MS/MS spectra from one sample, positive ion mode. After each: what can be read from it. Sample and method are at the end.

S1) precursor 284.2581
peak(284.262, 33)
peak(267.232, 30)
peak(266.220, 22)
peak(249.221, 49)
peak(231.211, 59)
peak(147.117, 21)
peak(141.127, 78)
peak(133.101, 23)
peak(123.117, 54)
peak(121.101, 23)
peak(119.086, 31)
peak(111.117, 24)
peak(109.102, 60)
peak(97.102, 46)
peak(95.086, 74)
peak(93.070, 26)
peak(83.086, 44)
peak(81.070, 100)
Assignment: Composition C17H34NO2+; not identified further. Confidence 1.00. Retention time: 10.2 min.
Peak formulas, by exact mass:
  m/z 284.262 C17H34NO2+ (precursor)
  m/z 267.232 C17H31O2+ (loss of NH3)
  m/z 249.221 C17H29O+ (loss of H2O + NH3)
  m/z 231.211 C17H27+ (loss of 2 H2O + NH3)
  m/z 147.117 C11H15+
  m/z 141.127 C9H17O+
  m/z 133.101 C10H13+
  m/z 123.117 C9H15+
  m/z 121.101 C9H13+
  m/z 119.086 C9H11+
  m/z 111.117 C8H15+
  m/z 109.102 C8H13+
  m/z 97.102 C7H13+
  m/z 95.086 C7H11+
  m/z 93.070 C7H9+
  m/z 83.086 C6H11+
  m/z 81.070 C6H9+

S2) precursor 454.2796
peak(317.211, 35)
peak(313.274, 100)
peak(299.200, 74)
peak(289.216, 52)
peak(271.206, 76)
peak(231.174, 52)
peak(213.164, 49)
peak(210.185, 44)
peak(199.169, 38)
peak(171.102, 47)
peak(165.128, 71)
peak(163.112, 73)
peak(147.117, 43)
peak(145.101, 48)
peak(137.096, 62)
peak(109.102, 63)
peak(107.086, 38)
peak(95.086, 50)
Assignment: Composition C24H40NO7+; not identified further. Confidence 0.97. Retention time: 10.1 min.
Peak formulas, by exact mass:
  m/z 317.211 C20H29O3+
  m/z 313.274 C19H37O3+
  m/z 289.216 C19H29O2+
  m/z 271.206 C19H27O+
  m/z 231.174 C16H23O+
  m/z 213.164 C16H21+
  m/z 210.185 C13H24NO+
  m/z 199.169 C12H23O2+
  m/z 171.102 C9H15O3+
  m/z 165.128 C11H17O+
  m/z 163.112 C11H15O+
  m/z 147.117 C11H15+
  m/z 145.101 C11H13+
  m/z 137.096 C9H13O+
  m/z 109.102 C8H13+
  m/z 107.086 C8H11+
  m/z 95.086 C7H11+

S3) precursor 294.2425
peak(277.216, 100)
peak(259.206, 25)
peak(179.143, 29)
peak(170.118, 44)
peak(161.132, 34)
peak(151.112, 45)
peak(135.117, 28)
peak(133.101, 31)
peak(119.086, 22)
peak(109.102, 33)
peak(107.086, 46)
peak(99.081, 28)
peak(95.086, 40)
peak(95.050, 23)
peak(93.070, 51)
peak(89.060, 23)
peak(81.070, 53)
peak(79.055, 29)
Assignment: Composition C18H32NO2+; not identified further. Confidence 0.97. Retention time: 10.0 min.
Peak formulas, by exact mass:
  m/z 277.216 C18H29O2+ (loss of NH3)
  m/z 259.206 C18H27O+ (loss of H2O + NH3)
  m/z 179.143 C12H19O+
  m/z 170.118 C9H16NO2+
  m/z 161.132 C12H17+
  m/z 151.112 C10H15O+
  m/z 135.117 C10H15+
  m/z 133.101 C10H13+
  m/z 119.086 C9H11+
  m/z 109.102 C8H13+
  m/z 107.086 C8H11+
  m/z 99.081 C6H11O+
  m/z 95.086 C7H11+
  m/z 95.050 C6H7O+
  m/z 93.070 C7H9+
  m/z 81.070 C6H9+
  m/z 79.055 C6H7+

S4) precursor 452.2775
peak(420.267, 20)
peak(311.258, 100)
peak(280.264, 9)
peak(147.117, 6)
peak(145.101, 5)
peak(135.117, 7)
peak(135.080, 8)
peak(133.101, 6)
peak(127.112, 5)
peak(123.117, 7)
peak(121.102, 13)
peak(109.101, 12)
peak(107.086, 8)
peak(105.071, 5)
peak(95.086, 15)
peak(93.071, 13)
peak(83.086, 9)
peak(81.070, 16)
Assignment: lysophosphatidylethanolamine; LPE 16:1; C21H42NO7P; [M+H]+. Retention time: 9.9 min.
Peak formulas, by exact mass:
  m/z 311.258 C19H35O3+
  m/z 280.264 C18H34NO+
  m/z 147.117 C11H15+
  m/z 145.101 C11H13+
  m/z 135.117 C10H15+
  m/z 135.080 C9H11O+
  m/z 133.101 C10H13+
  m/z 127.112 C8H15O+
  m/z 123.117 C9H15+
  m/z 121.102 C9H13+
  m/z 109.101 C8H13+
  m/z 107.086 C8H11+
  m/z 105.071 C8H9+
  m/z 95.086 C7H11+
  m/z 93.071 C7H9+
  m/z 83.086 C6H11+
  m/z 81.070 C6H9+

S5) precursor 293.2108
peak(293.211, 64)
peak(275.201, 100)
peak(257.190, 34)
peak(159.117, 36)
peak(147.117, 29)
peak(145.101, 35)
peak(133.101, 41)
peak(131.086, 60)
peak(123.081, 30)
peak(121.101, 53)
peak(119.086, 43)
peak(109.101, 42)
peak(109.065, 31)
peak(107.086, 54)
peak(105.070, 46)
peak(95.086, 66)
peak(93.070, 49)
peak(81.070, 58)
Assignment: Composition C18H29O3+; not identified further. Confidence 1.00. Retention time: 9.8 min.
Peak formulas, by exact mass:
  m/z 293.211 C18H29O3+ (precursor)
  m/z 275.201 C18H27O2+ (loss of H2O)
  m/z 257.190 C18H25O+ (loss of 2 H2O)
  m/z 159.117 C12H15+
  m/z 147.117 C11H15+
  m/z 145.101 C11H13+
  m/z 133.101 C10H13+
  m/z 131.086 C10H11+
  m/z 123.081 C8H11O+
  m/z 121.101 C9H13+
  m/z 119.086 C9H11+
  m/z 109.101 C8H13+
  m/z 109.065 C7H9O+
  m/z 107.086 C8H11+
  m/z 105.070 C8H9+
  m/z 95.086 C7H11+
  m/z 93.070 C7H9+
  m/z 81.070 C6H9+

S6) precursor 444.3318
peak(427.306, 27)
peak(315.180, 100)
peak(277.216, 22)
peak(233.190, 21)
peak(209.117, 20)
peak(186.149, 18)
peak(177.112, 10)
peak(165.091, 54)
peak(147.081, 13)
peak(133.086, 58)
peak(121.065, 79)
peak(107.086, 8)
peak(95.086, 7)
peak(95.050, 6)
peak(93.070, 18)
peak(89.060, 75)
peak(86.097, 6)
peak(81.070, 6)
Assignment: Composition C24H46NO6+; not identified further. Likely class: Benzene and substituted derivatives. Confidence 1.00. Retention time: 10.3 min.
Peak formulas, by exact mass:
  m/z 427.306 C24H43O6+ (loss of NH3)
  m/z 315.180 C16H27O6+
  m/z 233.190 C16H25O+
  m/z 209.117 C12H17O3+
  m/z 186.149 C10H20NO2+
  m/z 165.091 C10H13O2+
  m/z 147.081 C10H11O+
  m/z 121.065 C8H9O+
  m/z 107.086 C8H11+
  m/z 95.086 C7H11+
  m/z 95.050 C6H7O+
  m/z 93.070 C7H9+
  m/z 81.070 C6H9+

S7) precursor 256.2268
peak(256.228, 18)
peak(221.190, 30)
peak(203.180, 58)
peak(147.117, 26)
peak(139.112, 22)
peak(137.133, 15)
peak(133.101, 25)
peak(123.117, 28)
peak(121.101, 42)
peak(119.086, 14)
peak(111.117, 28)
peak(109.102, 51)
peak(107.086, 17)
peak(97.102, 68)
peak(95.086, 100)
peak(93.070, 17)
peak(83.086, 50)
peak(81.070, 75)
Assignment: Composition C15H30NO2+; not identified further. Confidence 0.99. Retention time: 10.1 min.
Peak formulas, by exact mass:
  m/z 256.228 C15H30NO2+ (precursor)
  m/z 221.190 C15H25O+ (loss of H2O + NH3)
  m/z 203.180 C15H23+ (loss of 2 H2O + NH3)
  m/z 139.112 C9H15O+
  m/z 137.133 C10H17+
  m/z 133.101 C10H13+
  m/z 123.117 C9H15+
  m/z 121.101 C9H13+
  m/z 119.086 C9H11+
  m/z 111.117 C8H15+
  m/z 109.102 C8H13+
  m/z 107.086 C8H11+
  m/z 97.102 C7H13+
  m/z 95.086 C7H11+
  m/z 93.070 C7H9+
  m/z 83.086 C6H11+
  m/z 81.070 C6H9+

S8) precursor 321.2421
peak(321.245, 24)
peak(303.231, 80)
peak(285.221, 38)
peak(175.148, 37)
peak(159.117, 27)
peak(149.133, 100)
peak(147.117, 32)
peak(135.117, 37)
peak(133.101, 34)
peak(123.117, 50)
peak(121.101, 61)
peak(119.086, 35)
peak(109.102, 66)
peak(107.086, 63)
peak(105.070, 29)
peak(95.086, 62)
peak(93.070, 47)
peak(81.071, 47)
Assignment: Ion C20H33O3+, likely [M+H]+ of C20H32O3; structure open. Likely class: Prenol lipids. Confidence 0.84. Retention time: 10.2 min.
Peak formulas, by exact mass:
  m/z 321.245 C20H33O3+ (precursor)
  m/z 175.148 C13H19+
  m/z 159.117 C12H15+
  m/z 149.133 C11H17+
  m/z 147.117 C11H15+
  m/z 135.117 C10H15+
  m/z 133.101 C10H13+
  m/z 123.117 C9H15+
  m/z 121.101 C9H13+
  m/z 119.086 C9H11+
  m/z 109.102 C8H13+
  m/z 107.086 C8H11+
  m/z 105.070 C8H9+
  m/z 95.086 C7H11+
  m/z 93.070 C7H9+
  m/z 81.071 C6H9+

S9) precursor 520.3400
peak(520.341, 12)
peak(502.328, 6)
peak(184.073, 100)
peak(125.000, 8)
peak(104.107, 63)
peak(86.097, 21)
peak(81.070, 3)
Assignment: LPC 18:2, C26H50NO7P, [M+H]+; lysophosphatidylcholine by its class-specific fragments. Retention time: 10.0 min.
Peak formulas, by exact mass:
  m/z 520.341 C26H51NO7P+ (precursor)
  m/z 184.073 C5H15NO4P+
  m/z 125.000 C2H6O4P+
  m/z 104.107 C5H14NO+
  m/z 86.097 C5H12N+

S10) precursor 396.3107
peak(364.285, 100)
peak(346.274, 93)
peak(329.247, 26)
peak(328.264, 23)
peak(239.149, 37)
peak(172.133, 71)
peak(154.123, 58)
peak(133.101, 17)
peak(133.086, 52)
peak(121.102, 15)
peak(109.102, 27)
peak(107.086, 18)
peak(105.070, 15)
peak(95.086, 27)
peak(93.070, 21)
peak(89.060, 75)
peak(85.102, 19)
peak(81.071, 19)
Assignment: Composition C23H42NO4+; not identified further. Confidence 0.99. Retention time: 10.2 min.
Peak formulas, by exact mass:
  m/z 364.285 C22H38NO3+ (loss of CH4O)
  m/z 346.274 C22H36NO2+ (loss of CH6O2)
  m/z 329.247 C22H33O2+ (loss of CH9NO2)
  m/z 328.264 C22H34NO+ (loss of CH8O3)
  m/z 172.133 C9H18NO2+
  m/z 154.123 C9H16NO+
  m/z 133.101 C10H13+
  m/z 121.102 C9H13+
  m/z 109.102 C8H13+
  m/z 107.086 C8H11+
  m/z 105.070 C8H9+
  m/z 95.086 C7H11+
  m/z 93.070 C7H9+
  m/z 85.102 C6H13+
  m/z 81.071 C6H9+

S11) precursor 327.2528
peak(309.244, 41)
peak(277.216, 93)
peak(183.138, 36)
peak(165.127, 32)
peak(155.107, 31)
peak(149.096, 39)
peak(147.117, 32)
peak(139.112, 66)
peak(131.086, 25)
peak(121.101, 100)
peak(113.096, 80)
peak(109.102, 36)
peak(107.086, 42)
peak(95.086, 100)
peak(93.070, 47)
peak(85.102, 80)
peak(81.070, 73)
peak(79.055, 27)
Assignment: Ion C19H35O4+, likely [M+H]+ of C19H34O4; structure open. Likely class: Fatty Acyls. Confidence 0.95. Retention time: 10.0 min.
Peak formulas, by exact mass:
  m/z 309.244 C19H33O3+ (loss of H2O)
  m/z 277.216 C18H29O2+ (loss of CH6O2)
  m/z 183.138 C11H19O2+
  m/z 165.127 C11H17O+
  m/z 155.107 C9H15O2+
  m/z 149.096 C10H13O+
  m/z 147.117 C11H15+
  m/z 139.112 C9H15O+
  m/z 131.086 C10H11+
  m/z 121.101 C9H13+
  m/z 113.096 C7H13O+
  m/z 109.102 C8H13+
  m/z 107.086 C8H11+
  m/z 95.086 C7H11+
  m/z 93.070 C7H9+
  m/z 85.102 C6H13+
  m/z 81.070 C6H9+
  m/z 79.055 C6H7+

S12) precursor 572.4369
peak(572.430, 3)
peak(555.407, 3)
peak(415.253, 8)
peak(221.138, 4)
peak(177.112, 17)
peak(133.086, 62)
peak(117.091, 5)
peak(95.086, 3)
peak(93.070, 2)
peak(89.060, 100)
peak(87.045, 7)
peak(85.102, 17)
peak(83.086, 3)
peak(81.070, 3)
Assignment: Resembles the [M+NH4]+ spectrum of Polidocanol (CCCCCCCCCCCCOCCOCCOCCOCCOCCOCCOCCOCCOCCO, m/z 600.4681); the precursor differs by -C2H4. So [M+NH4]+ of C28H58O10. The formula is firmer than the structure. Retention time: 10.2 min.
Peak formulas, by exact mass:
  m/z 221.138 C10H21O5+
  m/z 177.112 C8H17O4+
  m/z 133.086 C6H13O3+
  m/z 117.091 C6H13O2+
  m/z 89.060 C4H9O2+
  m/z 87.045 C4H7O2+
  m/z 85.102 C6H13+
  m/z 83.086 C6H11+

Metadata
Source given for the study: environmental samples
MS platform: Q Exactive
Preparation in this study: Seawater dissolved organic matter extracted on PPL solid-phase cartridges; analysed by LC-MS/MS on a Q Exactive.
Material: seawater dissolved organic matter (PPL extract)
Extract: PPL solid phase extraction
Setting: coastal survey (MBHUI)
Data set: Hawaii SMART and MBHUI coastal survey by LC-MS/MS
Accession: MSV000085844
